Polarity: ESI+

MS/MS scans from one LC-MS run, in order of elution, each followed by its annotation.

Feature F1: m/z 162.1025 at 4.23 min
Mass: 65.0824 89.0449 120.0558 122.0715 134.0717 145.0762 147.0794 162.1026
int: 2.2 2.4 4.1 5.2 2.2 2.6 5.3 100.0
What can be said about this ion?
Fragments: 145.0762 C9H9N2+, 134.0717 C7H8N3+, 122.0715 C6H8N3+, 120.0558 C6H6N3+. Ion C9H12N3+, likely [M+H]+ of C9H11N3; structure open. Confidence 0.93.
Ranked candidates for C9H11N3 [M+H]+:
16% 7-methyl-7,8-dihydro-1,8-naphthyridin-2-amine, CC1C=Cc2ccc(N)nc2N1
6% 5,6-dimethyl-1H-benzimidazol-2-amine, Cc1cc2nc(N)[nH]c2cc1C
6% 8-methyl-7,8-dihydroquinazolin-2-amine, CC1CC=Cc2cnc(N)nc21
72% other

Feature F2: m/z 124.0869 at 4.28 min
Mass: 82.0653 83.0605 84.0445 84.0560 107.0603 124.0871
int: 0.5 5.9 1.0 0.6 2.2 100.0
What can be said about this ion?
Fragments: 107.0603 C6H7N2+, 84.0560 C3H6N3+, 83.0605 C4H7N2+. The ion is C6H10N3+. Confidence 1.00.

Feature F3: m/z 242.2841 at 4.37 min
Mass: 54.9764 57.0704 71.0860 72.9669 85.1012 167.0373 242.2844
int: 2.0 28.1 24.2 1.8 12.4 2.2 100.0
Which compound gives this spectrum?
The ion is C16H36N+. Class: Organonitrogen compounds. Confidence 1.00.

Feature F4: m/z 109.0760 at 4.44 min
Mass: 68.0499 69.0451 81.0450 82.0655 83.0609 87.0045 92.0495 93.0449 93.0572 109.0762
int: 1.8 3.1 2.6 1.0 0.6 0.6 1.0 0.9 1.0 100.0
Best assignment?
Fragments: 82.0655 C5H8N+, 81.0450 C4H5N2+, 69.0451 C3H5N2+, 68.0499 C4H6N+. The ion is C6H9N2+. Confidence 1.00.

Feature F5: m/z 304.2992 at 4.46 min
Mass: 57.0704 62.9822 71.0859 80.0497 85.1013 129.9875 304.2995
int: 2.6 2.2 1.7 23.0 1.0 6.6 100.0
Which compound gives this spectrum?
Assigned ions: 80.0497 C5H6N+, 71.0859 C5H11+, 57.0704 C4H9+. Cetylpyridinium, CCCCCCCCCCCCCCCC[n+]1ccccc1 or a close isomer (C21H38N, [M]+). Class: Pyridines and derivatives. Confidence 0.93.
Ranked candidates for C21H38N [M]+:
93% Cetylpyridinium, CCCCCCCCCCCCCCCC[n+]1ccccc1
7% other

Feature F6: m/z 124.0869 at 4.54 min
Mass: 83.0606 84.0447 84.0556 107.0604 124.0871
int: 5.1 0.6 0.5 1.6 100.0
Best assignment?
Peaks explained: 107.0604 C6H7N2+, 84.0556 C3H6N3+, 83.0606 C4H7N2+. The ion is C6H10N3+. Confidence 1.00.

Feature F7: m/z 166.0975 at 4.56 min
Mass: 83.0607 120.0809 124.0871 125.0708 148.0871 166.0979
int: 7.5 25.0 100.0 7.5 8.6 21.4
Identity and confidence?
Main product ions: 148.0871 C8H10N3+, 125.0708 C6H9N2O+, 124.0871 C6H10N3+. Ion C8H12N3O+, likely [M+H]+ of C8H11N3O; structure open. Confidence 0.85.

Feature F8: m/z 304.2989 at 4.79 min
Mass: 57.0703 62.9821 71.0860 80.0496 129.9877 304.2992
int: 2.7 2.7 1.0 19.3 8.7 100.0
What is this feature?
Main product ions: 80.0496 C5H6N+, 71.0860 C5H11+, 57.0703 C4H9+. Cetylpyridinium, CCCCCCCCCCCCCCCC[n+]1ccccc1 or a close isomer (C21H38N, [M]+). Class: Pyridines and derivatives. Confidence 0.92.
Ranked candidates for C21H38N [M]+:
92% Cetylpyridinium, CCCCCCCCCCCCCCCC[n+]1ccccc1
8% other

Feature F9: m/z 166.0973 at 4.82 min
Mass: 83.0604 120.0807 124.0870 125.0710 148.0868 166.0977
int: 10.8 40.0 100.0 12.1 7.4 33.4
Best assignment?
Fragments: 148.0868 C8H10N3+, 125.0710 C6H9N2O+, 124.0870 C6H10N3+, 83.0604 C4H7N2+. Ion C8H12N3O+, likely [M+H]+ of C8H11N3O; structure open. Confidence 0.85.

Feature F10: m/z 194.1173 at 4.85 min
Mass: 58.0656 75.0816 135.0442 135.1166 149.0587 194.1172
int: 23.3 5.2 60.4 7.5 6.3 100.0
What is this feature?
Fragments: 135.0442 C8H7O2+, 58.0656 C3H8N+. Ion C11H16NO2+, likely [M+H]+ of C11H15NO2; structure open. Confidence 0.92.
Ranked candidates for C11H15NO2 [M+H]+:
18% 1,3-Benzodioxolylbutanamine, CCC(N)Cc1ccc2c(c1)OCO2
4% 3-[[ethyl(methyl)amino]methyl]benzoic acid, CCN(C)Cc1cccc(C(=O)O)c1
78% other

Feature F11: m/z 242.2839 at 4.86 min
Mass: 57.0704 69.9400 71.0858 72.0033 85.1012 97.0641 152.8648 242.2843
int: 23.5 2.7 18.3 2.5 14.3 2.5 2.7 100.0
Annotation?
Peaks explained: 85.1012 C6H13+, 71.0858 C5H11+, 57.0704 C4H9+. The ion is C16H36N+. Class: Organonitrogen compounds. Confidence 1.00.

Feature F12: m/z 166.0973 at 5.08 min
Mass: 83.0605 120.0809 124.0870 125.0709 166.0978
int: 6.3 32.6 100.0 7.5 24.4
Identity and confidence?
Main product ions: 125.0709 C6H9N2O+, 124.0870 C6H10N3+, 83.0605 C4H7N2+. Ion C8H12N3O+, likely [M+H]+ of C8H11N3O; structure open. Confidence 0.86.

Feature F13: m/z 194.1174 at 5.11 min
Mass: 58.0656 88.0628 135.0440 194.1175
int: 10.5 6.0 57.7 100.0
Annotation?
Ion C11H16NO2+, likely [M+H]+ of C11H15NO2; structure open. Confidence 0.93.
Ranked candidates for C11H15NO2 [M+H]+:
10% 1,3-Benzodioxolylbutanamine, CCC(N)Cc1ccc2c(c1)OCO2
10% CNC(C)Cc1cccc(C(=O)O)c1 (in silico)
3% 4-[[ethyl(methyl)amino]methyl]benzoic acid, CCN(C)Cc1ccc(C(=O)O)cc1
77% other

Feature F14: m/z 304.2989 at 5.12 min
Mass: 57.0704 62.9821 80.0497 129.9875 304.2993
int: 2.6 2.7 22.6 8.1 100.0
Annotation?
Fragment formulas: 80.0497 C5H6N+, 57.0704 C4H9+. Cetylpyridinium, CCCCCCCCCCCCCCCC[n+]1ccccc1 or a close isomer (C21H38N, [M]+). Class: Pyridines and derivatives. Confidence 0.92.
Ranked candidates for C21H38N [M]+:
92% Cetylpyridinium, CCCCCCCCCCCCCCCC[n+]1ccccc1
8% other

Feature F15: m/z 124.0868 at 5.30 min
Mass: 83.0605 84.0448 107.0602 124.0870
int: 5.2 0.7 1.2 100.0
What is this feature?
Fragment formulas: 107.0602 C6H7N2+, 83.0605 C4H7N2+. The ion is C6H10N3+. Confidence 1.00.

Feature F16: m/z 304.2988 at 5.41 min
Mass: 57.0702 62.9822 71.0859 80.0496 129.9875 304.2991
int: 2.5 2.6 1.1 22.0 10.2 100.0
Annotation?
Peaks explained: 80.0496 C5H6N+, 71.0859 C5H11+, 57.0702 C4H9+. Cetylpyridinium, CCCCCCCCCCCCCCCC[n+]1ccccc1 or a close isomer (C21H38N, [M]+). Class: Pyridines and derivatives. Confidence 0.91.
Ranked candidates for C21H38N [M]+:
91% Cetylpyridinium, CCCCCCCCCCCCCCCC[n+]1ccccc1
9% other

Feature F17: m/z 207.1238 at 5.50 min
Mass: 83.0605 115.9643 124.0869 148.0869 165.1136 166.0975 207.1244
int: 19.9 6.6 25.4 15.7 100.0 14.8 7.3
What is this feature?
Fragment formulas: 165.1136 C8H13N4+, 148.0869 C8H10N3+, 124.0869 C6H10N3+, 83.0605 C4H7N2+. The ion is C10H15N4O+. Confidence 0.95.

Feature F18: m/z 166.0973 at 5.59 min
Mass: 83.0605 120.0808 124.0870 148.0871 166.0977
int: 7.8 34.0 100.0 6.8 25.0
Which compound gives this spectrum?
Fragment formulas: 148.0871 C8H10N3+, 124.0870 C6H10N3+, 83.0605 C4H7N2+. Ion C8H12N3O+, likely [M+H]+ of C8H11N3O; structure open. Confidence 0.85.
